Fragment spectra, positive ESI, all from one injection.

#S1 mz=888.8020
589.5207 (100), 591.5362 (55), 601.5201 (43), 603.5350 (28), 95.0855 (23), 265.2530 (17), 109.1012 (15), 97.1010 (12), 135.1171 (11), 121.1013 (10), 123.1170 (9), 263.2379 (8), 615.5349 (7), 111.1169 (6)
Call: Level 3: TG 53:3 | C56H102O6 | [M+NH4]+. RT 1678 s.
Fragment ions: 95.0855: C7H11+; 97.1010: C7H13+; 109.1012: C8H13+; 111.1169: C8H15+; 121.1013: C9H13+; 123.1170: C9H15+; 135.1171: C10H15+; 263.2379: C18H31O+; 265.2530: C18H33O+; 589.5207: C38H69O4+; 591.5362: C38H71O4+; 601.5201: C39H69O4+; 603.5350: C39H71O4+; 615.5349: C40H71O4+

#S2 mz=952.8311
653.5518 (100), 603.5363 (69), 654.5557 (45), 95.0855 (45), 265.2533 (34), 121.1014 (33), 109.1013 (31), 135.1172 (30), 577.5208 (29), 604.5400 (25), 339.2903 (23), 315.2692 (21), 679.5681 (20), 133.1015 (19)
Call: Lipid: TG 58:6 (C61H106O6, [M+NH4]+). RT 1678 s.
Fragment ions: 95.0855: C7H11+; 109.1013: C8H13+; 121.1014: C9H13+; 133.1015: C10H13+; 135.1172: C10H15+; 265.2533: C18H33O+; 315.2692: C22H35O+; 339.2903: C21H39O3+; 577.5208: C37H69O4+; 603.5363: C39H71O4+; 653.5518: C43H73O4+; 679.5681: C45H75O4+

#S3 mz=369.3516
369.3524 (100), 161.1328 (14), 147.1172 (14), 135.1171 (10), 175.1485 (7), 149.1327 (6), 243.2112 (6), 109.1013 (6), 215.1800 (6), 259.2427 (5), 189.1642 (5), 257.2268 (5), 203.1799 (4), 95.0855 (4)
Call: Ion formula C27H45+; adduct and structure open. Confidence 1.00. RT 1684 s.
Fragment ions: 95.0855: C7H11+; 109.1013: C8H13+; 135.1171: C10H15+; 147.1172: C11H15+; 149.1327: C11H17+; 161.1328: C12H17+; 175.1485: C13H19+; 189.1642: C14H21+; 203.1799: C15H23+; 215.1800: C16H23+; 243.2112: C18H27+; 257.2268: C19H29+; 259.2427: C19H31+; 369.3524: precursor

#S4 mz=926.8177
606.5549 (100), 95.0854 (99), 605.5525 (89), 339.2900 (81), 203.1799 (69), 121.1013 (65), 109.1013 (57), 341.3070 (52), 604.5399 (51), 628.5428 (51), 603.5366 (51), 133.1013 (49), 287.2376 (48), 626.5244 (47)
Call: Level 3: TG 56:5 | C59H104O6 | [M+NH4]+. RT 1684 s.
Fragment ions: 95.0854: C7H11+; 109.1013: C8H13+; 121.1013: C9H13+; 133.1013: C10H13+; 203.1799: C15H23+; 287.2376: C20H31O+; 339.2900: C21H39O3+; 341.3070: C21H41O3+; 603.5366: C39H71O4+; 605.5525: C39H73O4+; 628.5428: C41H72O4+•

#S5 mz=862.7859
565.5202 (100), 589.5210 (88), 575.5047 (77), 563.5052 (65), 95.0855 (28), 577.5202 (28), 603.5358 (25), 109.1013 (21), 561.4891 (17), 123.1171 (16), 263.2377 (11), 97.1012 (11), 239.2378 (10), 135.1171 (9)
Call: [M+NH4]+ of TG 51:2, C54H100O6 (rule-based lipid annotation). RT 1684 s.
Fragment ions: 95.0855: C7H11+; 97.1012: C7H13+; 109.1013: C8H13+; 123.1171: C9H15+; 135.1171: C10H15+; 239.2378: C16H31O+; 263.2377: C18H31O+; 561.4891: C36H65O4+; 563.5052: C36H67O4+; 565.5202: C36H69O4+; 575.5047: C37H67O4+; 577.5202: C37H69O4+; 589.5210: C38H69O4+; 603.5358: C39H71O4+

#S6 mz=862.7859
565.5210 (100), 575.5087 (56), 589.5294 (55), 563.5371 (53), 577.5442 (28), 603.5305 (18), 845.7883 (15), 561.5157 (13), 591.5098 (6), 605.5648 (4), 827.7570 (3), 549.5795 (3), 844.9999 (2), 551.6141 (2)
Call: Ion formula C54H104NO6+; adduct and structure open. Class: Glycerolipids. Confidence 1.00. RT 1685 s.
Fragment ions: 565.5210: C36H69O4+; 845.7883: C54H103NO5+•

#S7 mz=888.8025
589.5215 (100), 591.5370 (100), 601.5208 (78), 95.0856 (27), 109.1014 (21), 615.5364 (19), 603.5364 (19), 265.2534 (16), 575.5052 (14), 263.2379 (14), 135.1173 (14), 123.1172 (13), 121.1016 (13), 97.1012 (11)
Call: triacylglycerol; TG 53:3; C56H102O6; [M+NH4]+. RT 1686 s.
Fragment ions: 95.0856: C7H11+; 97.1012: C7H13+; 109.1014: C8H13+; 121.1016: C9H13+; 123.1172: C9H15+; 135.1173: C10H15+; 263.2379: C18H31O+; 265.2534: C18H33O+; 575.5052: C37H67O4+; 589.5215: C38H69O4+; 591.5370: C38H71O4+; 601.5208: C39H69O4+; 603.5364: C39H71O4+; 615.5364: C40H71O4+

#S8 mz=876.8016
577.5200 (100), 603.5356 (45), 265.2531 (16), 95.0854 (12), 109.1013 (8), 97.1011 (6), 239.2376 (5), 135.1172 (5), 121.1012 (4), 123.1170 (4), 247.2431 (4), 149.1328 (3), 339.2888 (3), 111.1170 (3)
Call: [M+NH4]+ of TG 52:2, C55H102O6 (rule-based lipid annotation). Only the total of carbons and double bonds is known. RT 1686 s.
Fragment ions: 95.0854: C7H11+; 97.1011: C7H13+; 109.1013: C8H13+; 121.1012: C9H13+; 135.1172: C10H15+; 239.2376: C16H31O+; 265.2531: C18H33O+; 577.5200: C37H69O4+; 603.5356: C39H71O4+

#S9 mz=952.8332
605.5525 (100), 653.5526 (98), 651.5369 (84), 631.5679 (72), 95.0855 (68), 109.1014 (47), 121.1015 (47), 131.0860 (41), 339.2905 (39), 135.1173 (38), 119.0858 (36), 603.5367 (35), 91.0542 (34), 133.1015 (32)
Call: Ion formula C61H110NO6+; adduct and structure open. Class: Glycerolipids. Confidence 1.00. RT 1687 s.
Fragment ions: 91.0542: C7H7+; 95.0855: C7H11+; 109.1014: C8H13+; 119.0858: C9H11+; 121.1015: C9H13+; 131.0860: C10H11+; 133.1015: C10H13+; 135.1173: C10H15+; 339.2905: C21H39O3+; 603.5367: C39H71O4+; 605.5525: C39H73O4+; 631.5679: C41H75O4+; 651.5369: C43H71O4+; 653.5526: C43H73O4+

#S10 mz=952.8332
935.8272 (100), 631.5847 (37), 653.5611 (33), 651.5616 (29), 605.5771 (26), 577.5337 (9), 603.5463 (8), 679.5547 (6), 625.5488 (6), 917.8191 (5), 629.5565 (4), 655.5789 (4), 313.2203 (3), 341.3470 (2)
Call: Ion formula C61H110NO6+; adduct and structure open. Confidence 0.92. RT 1687 s.
Fragment ions: 577.5337: C41H69O+; 631.5847: C45H75O+; 651.5616: C43H73NO3+•; 935.8272: C61H109NO5+•

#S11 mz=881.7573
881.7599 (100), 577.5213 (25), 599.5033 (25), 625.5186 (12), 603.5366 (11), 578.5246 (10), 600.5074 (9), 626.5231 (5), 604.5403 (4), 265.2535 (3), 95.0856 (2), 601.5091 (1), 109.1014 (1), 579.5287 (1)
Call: Ion C55H102NaO6+, likely [M+Na]+ of C55H102O6; structure open. Class: Glycerolipids. Confidence 0.95. RT 1689 s.
Fragment ions: 95.0856: C7H11+; 109.1014: C8H13+; 265.2535: C18H33O+; 577.5213: C37H69O4+; 603.5366: C39H71O4+; 625.5186: C39H70NaO4+; 881.7599: precursor

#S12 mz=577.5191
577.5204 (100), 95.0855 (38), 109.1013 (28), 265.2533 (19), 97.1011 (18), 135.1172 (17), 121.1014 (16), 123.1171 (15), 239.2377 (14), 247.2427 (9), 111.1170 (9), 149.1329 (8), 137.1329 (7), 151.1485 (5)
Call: Ion formula C37H69O4+; adduct and structure open. Class: Glycerolipids. Confidence 1.00. RT 1690 s.
Fragment ions: 95.0855: C7H11+; 97.1011: C7H13+; 109.1013: C8H13+; 111.1170: C8H15+; 121.1014: C9H13+; 123.1171: C9H15+; 135.1172: C10H15+; 137.1329: C10H17+; 149.1329: C11H17+; 151.1485: C11H19+; 239.2377: C16H31O+; 247.2427: C18H31+; 265.2533: C18H33O+; 577.5204: precursor

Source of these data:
Organism or sample type: Homo sapiens
Acquired on: LTQ Velos ETD
Run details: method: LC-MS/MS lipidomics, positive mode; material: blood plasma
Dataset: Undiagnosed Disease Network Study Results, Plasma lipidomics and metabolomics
